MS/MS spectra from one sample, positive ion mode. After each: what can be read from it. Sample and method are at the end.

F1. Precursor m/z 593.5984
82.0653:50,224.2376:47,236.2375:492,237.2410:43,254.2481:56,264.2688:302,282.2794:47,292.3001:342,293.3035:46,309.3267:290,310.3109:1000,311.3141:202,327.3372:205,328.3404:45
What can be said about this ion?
Ion C38H77N2O2+, likely [M+H]+ of C38H76N2O2; structure open. Estimated probability 0.92. tR 6.5 min.
Chance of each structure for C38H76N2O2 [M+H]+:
CCCCCCCCCCCCCCCCCC(=O)NCCNC(=O)CCCCCCCCCCCCCCCCC, p=41%
N-(2-aminoethyl)-N-octadecanoyloctadecanamide, CCCCCCCCCCCCCCCCCC(=O)N(CCN)C(=O)CCCCCCCCCCCCCCCCC, p=12%
something else, p=47%
Annotated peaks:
82.0653 = C5H8N+
224.2376 = C15H30N+
236.2375 = C16H30N+
254.2481 = C16H32NO+
264.2688 = C18H34N+
282.2794 = C18H36NO+
292.3001 = C20H38N+
309.3267 = C20H41N2+
310.3109 = C20H40NO+
327.3372 = C20H43N2O+

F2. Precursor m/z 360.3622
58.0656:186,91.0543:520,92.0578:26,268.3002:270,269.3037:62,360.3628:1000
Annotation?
[M]+ of C25H46N: Cetalkonium, CCCCCCCCCCCCCCCC[N+](C)(C)Cc1ccccc1, or an isomer much like it. Likely class: Benzene and substituted derivatives. Estimated probability 0.96. tR 7.5 min.
Chance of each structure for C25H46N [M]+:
Cetalkonium, CCCCCCCCCCCCCCCC[N+](C)(C)Cc1ccccc1, p=96%
something else, p=4%
Annotated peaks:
58.0656 = C3H8N+
91.0543 = C7H7+
268.3002 = C18H38N+ (C7H8 lost)
360.3628 = precursor

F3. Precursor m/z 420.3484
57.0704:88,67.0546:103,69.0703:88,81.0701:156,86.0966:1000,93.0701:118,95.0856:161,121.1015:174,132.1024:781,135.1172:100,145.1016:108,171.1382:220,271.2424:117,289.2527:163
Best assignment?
Ion C26H46NO3+, likely [M+H]+ of C26H45NO3; structure open. Likely class: Carboxylic acids and derivatives. Estimated probability 0.99. tR 5.7 min.
Annotated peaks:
57.0704 = C4H9+
67.0546 = C5H7+
69.0703 = C5H9+
81.0701 = C6H9+
86.0966 = C5H12N+
93.0701 = C7H9+
95.0856 = C7H11+
121.1015 = C9H13+
132.1024 = C6H14NO2+
135.1172 = C10H15+
145.1016 = C11H13+
171.1382 = C10H19O2+
271.2424 = C20H31+ (C6H15NO3 lost)
289.2527 = C20H33O+ (C6H13NO2 lost)

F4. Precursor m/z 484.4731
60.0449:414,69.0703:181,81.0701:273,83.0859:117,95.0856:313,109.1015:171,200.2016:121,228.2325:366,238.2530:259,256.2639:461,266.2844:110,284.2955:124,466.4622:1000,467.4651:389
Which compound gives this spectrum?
Ion C30H62NO3+, likely [M+H]+ of C30H61NO3; structure open. Likely class: Sphingolipids. Estimated probability 0.95. tR 6.6 min.
Annotated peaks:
60.0449 = C2H6NO+
69.0703 = C5H9+
81.0701 = C6H9+
83.0859 = C6H11+
95.0856 = C7H11+
109.1015 = C8H13+
200.2016 = C12H26NO+
228.2325 = C14H30NO+
238.2530 = C16H32N+
256.2639 = C16H34NO+
266.2844 = C18H36N+
284.2955 = C18H38NO+
466.4622 = C30H60NO2+ (H2O lost)

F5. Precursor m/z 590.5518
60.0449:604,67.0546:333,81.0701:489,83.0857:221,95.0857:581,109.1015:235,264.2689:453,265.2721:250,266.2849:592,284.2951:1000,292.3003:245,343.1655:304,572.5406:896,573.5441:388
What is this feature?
[M+H]+ of Cer 38:3;O2, C38H71NO3 (rule-based lipid annotation). tR 7.4 min.
Annotated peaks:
60.0449 = C2H6NO+
67.0546 = C5H7+
81.0701 = C6H9+
83.0857 = C6H11+
95.0857 = C7H11+
109.1015 = C8H13+
264.2689 = C18H34N+
266.2849 = C18H36N+
284.2951 = C18H38NO+
292.3003 = C20H38N+
572.5406 = C38H70NO2+ (H2O lost)

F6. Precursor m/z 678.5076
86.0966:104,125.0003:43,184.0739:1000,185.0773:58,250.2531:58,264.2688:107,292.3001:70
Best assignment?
[M+H]+ of PC 28:0, C36H72NO8P (rule-based lipid annotation). tR 7.4 min.
Annotated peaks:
86.0966 = C5H12N+
125.0003 = C2H6O4P+
184.0739 = C5H15NO4P+
250.2531 = C17H32N+
264.2688 = C18H34N+
292.3001 = C20H38N+

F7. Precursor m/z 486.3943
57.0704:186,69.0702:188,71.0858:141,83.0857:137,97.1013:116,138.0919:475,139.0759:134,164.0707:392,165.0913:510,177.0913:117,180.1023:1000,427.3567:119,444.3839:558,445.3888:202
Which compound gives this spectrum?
Ion formula C31H52NO3+; adduct and structure open. Estimated probability 0.91. tR 6.9 min.
Annotated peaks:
57.0704 = C4H9+
69.0702 = C5H9+
71.0858 = C5H11+
83.0857 = C6H11+
97.1013 = C7H13+
138.0919 = C8H12NO+
139.0759 = C8H11O2+
164.0707 = C9H10NO2+
165.0913 = C10H13O2+
177.0913 = C11H13O2+
180.1023 = C10H14NO2+
427.3567 = C29H47O2+ (C2H5NO lost)
444.3839 = C29H50NO2+ (C2H2O lost)

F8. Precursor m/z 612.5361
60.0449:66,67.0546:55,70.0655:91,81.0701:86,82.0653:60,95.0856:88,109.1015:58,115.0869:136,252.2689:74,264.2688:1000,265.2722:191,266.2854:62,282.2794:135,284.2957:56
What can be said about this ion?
Formula only (level 4): C40H69NO3, [M+H]+. tR 6.8 min.
Annotated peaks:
60.0449 = C2H6NO+
67.0546 = C5H7+
70.0655 = C4H8N+
81.0701 = C6H9+
82.0653 = C5H8N+
95.0856 = C7H11+
109.1015 = C8H13+
252.2689 = C17H34N+
264.2688 = C18H34N+
266.2854 = C18H36N+
282.2794 = C18H36NO+
284.2957 = C18H38NO+

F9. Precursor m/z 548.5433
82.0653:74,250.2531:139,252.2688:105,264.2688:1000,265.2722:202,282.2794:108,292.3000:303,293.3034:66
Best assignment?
[M+H-H2O]+ of Cer 36:1;O2, C36H71NO3 (rule-based lipid annotation). tR 6.7 min.
Annotated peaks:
82.0653 = C5H8N+
250.2531 = C17H32N+
252.2688 = C17H34N+
264.2688 = C18H34N+
282.2794 = C18H36NO+
292.3000 = C20H38N+

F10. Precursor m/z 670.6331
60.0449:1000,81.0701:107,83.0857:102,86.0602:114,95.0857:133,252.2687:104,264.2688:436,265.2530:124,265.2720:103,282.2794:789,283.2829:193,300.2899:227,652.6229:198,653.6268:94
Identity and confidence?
Ion C41H84NO5+, likely [M+H]+ of C41H83NO5; structure open. Likely class: Sphingolipids. Estimated probability 0.99. tR 7.6 min.
Annotated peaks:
60.0449 = C2H6NO+
81.0701 = C6H9+
83.0857 = C6H11+
86.0602 = C4H8NO+
95.0857 = C7H11+
252.2687 = C17H34N+
264.2688 = C18H34N+
265.2530 = C18H33O+
282.2794 = C18H36NO+
300.2899 = C18H38NO2+
652.6229 = C41H82NO4+ (H2O lost)

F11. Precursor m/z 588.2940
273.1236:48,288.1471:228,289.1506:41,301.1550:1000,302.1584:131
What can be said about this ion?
Unassigned. tR 6.0 min.

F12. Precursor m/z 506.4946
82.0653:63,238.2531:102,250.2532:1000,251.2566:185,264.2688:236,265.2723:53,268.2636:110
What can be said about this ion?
Ion formula C33H64NO2+; adduct and structure open. Likely class: Sphingolipids. Estimated probability 1.00. tR 7.2 min.
Annotated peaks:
82.0653 = C5H8N+
238.2531 = C16H32N+
250.2532 = C17H32N+
264.2688 = C18H34N+
268.2636 = C17H34NO+

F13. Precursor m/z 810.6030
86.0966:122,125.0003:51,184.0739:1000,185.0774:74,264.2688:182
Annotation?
phosphatidylcholine; PC 38:4; C46H84NO8P; [M+H]+. tR 7.3 min.
Annotated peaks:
86.0966 = C5H12N+
125.0003 = C2H6O4P+
184.0739 = C5H15NO4P+
264.2688 = C18H34N+

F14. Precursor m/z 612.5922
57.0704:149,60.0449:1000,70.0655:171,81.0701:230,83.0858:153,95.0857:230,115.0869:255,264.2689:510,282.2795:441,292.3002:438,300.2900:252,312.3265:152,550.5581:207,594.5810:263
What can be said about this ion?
Ion C38H78NO4+, likely [M+H]+ of C38H77NO4; structure open. Likely class: Sphingolipids. Estimated probability 0.91. tR 7.4 min.
Annotated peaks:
57.0704 = C4H9+
60.0449 = C2H6NO+
70.0655 = C4H8N+
81.0701 = C6H9+
83.0858 = C6H11+
95.0857 = C7H11+
264.2689 = C18H34N+
282.2795 = C18H36NO+
292.3002 = C20H38N+
300.2900 = C18H38NO2+
312.3265 = C20H42NO+
550.5581 = C36H72NO2+ (C2H6O2 lost)

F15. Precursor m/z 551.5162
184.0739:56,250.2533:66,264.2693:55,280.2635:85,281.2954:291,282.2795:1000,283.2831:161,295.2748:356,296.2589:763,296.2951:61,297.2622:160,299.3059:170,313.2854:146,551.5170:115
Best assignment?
Ion formula probably C34H67N2O3+. Estimated probability 0.59. tR 6.3 min.
Annotated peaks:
250.2533 = C17H32N+
264.2693 = C18H34N+
280.2635 = C18H34NO+
281.2954 = C18H37N2+
282.2795 = C18H36NO+
295.2748 = C18H35N2O+
296.2589 = C18H34NO2+
296.2951 = C19H38NO+
299.3059 = C18H39N2O+
313.2854 = C18H37N2O2+
551.5170 = precursor

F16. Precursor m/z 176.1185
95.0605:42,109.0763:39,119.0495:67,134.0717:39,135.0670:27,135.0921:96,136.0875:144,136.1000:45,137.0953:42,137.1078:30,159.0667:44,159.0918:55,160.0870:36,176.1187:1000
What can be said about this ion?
Ion formula C10H14N3+; adduct and structure open. Estimated probability 0.99. tR 7.7 min.
Annotated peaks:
95.0605 = C5H7N2+ (C5H7N lost)
109.0763 = C6H9N2+ (C4H5N lost)
134.0717 = C7H8N3+ (C3H6 lost)
135.0921 = C8H11N2+ (C2H3N lost)
136.0875 = C7H10N3+ (C3H4 lost)
136.1000 = C8H12N2+•
137.0953 = C7H11N3+•
137.1078 = C8H13N2+ (C2HN lost)
159.0918 = C10H11N2+ (NH3 lost)
160.0870 = C9H10N3+ (CH4 lost)
176.1187 = precursor

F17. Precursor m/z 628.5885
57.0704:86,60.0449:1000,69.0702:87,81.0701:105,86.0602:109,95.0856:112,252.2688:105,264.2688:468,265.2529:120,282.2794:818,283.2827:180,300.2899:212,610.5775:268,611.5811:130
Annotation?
Ion formula C38H78NO5+; adduct and structure open. Likely class: Sphingolipids. Estimated probability 1.00. tR 6.6 min.
Annotated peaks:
57.0704 = C4H9+
60.0449 = C2H6NO+
69.0702 = C5H9+
81.0701 = C6H9+
86.0602 = C4H8NO+
95.0856 = C7H11+
252.2688 = C17H34N+
264.2688 = C18H34N+
265.2529 = C18H33O+
282.2794 = C18H36NO+
300.2899 = C18H38NO2+
610.5775 = C38H76NO4+ (H2O lost)

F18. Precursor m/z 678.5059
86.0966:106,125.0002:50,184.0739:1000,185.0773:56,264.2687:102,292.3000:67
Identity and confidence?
PC 28:0, C36H72NO8P, [M+H]+; phosphatidylcholine by its class-specific fragments. tR 6.7 min.
Annotated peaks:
86.0966 = C5H12N+
125.0002 = C2H6O4P+
184.0739 = C5H15NO4P+
264.2687 = C18H34N+
292.3000 = C20H38N+

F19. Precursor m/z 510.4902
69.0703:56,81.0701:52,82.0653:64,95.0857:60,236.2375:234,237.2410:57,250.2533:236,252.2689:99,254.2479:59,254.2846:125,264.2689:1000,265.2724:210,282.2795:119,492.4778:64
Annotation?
Fragments are those of a ceramide. Mass fits Cer 18:1;O2/14:0, C32H63NO3, as [M+H]+. tR 6.8 min.
Annotated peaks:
69.0703 = C5H9+
81.0701 = C6H9+
82.0653 = C5H8N+
95.0857 = C7H11+
236.2375 = C16H30N+
250.2533 = C17H32N+
252.2689 = C17H34N+
254.2479 = C16H32NO+
254.2846 = C17H36N+
264.2689 = C18H34N+
282.2795 = C18H36NO+
492.4778 = C32H62NO2+ (H2O lost)

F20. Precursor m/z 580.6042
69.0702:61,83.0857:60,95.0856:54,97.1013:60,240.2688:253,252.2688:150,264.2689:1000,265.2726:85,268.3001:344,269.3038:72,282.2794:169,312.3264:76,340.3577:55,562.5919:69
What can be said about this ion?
Ion C38H78NO2+, likely [M+H]+ of C38H77NO2; structure open. Estimated probability 0.77. tR 6.4 min.
Chance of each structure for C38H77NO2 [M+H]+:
N-[(2S,3R)-3-hydroxyoctadecan-2-yl]icosanamide, CCCCCCCCCCCCCCCCCCCC(=O)NC(C)C(O)CCCCCCCCCCCCCCC, p=7%
CCCCCCCCCCCCCCCCCCCCCC(=O)NC(C)C(O)CCCCCCCCCCCCC (in silico), p=5%
CCCCCCCCCCCCCCCCCCCCCC(=O)NC(O)CCCCCCCCCCCCCCC (in silico), p=4%
something else, p=84%
Annotated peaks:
69.0702 = C5H9+
83.0857 = C6H11+
95.0856 = C7H11+
97.1013 = C7H13+
240.2688 = C16H34N+
252.2688 = C17H34N+
264.2689 = C18H34N+
268.3001 = C18H38N+
282.2794 = C18H36NO+
312.3264 = C20H42NO+
340.3577 = C22H46NO+
562.5919 = C38H76NO+ (H2O lost)

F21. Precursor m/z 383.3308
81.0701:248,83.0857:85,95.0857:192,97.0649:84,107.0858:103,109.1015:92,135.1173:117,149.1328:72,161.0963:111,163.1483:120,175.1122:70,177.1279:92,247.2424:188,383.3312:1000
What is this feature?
Level 3: C27H42O | [M+H]+ | Cholest-4,6-Dien-3-One or isomer | CC(C)CCCC(C)C1CCC2C3C=CC4=CC(=O)CCC4(C)C3CCC12C The spectrum does not separate it from CC(C)CCCC(C)C1CCC2C3=CC=C4CC(=O)CCC4(C)C3CCC21C. Belongs to Lipids and lipid-like molecules / Steroids and steroid derivatives. tR 6.7 min.
Annotated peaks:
81.0701 = C6H9+
83.0857 = C6H11+
95.0857 = C7H11+
97.0649 = C6H9O+
107.0858 = C8H11+
109.1015 = C8H13+
135.1173 = C10H15+
149.1328 = C11H17+
161.0963 = C11H13O+
163.1483 = C12H19+
175.1122 = C12H15O+
247.2424 = C18H31+ (C9H12O lost)
383.3312 = precursor

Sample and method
Sample origin: Mus musculus
MS platform: Q-Exactive
Preparation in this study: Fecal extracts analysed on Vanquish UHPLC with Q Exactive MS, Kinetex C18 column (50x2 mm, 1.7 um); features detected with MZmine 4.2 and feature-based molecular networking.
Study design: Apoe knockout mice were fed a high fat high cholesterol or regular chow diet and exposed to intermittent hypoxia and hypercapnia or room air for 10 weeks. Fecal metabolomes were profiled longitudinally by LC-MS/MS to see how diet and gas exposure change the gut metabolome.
Genotype: Apoe knockout
Material: feces
Project: ApoEKO IHC mousegut
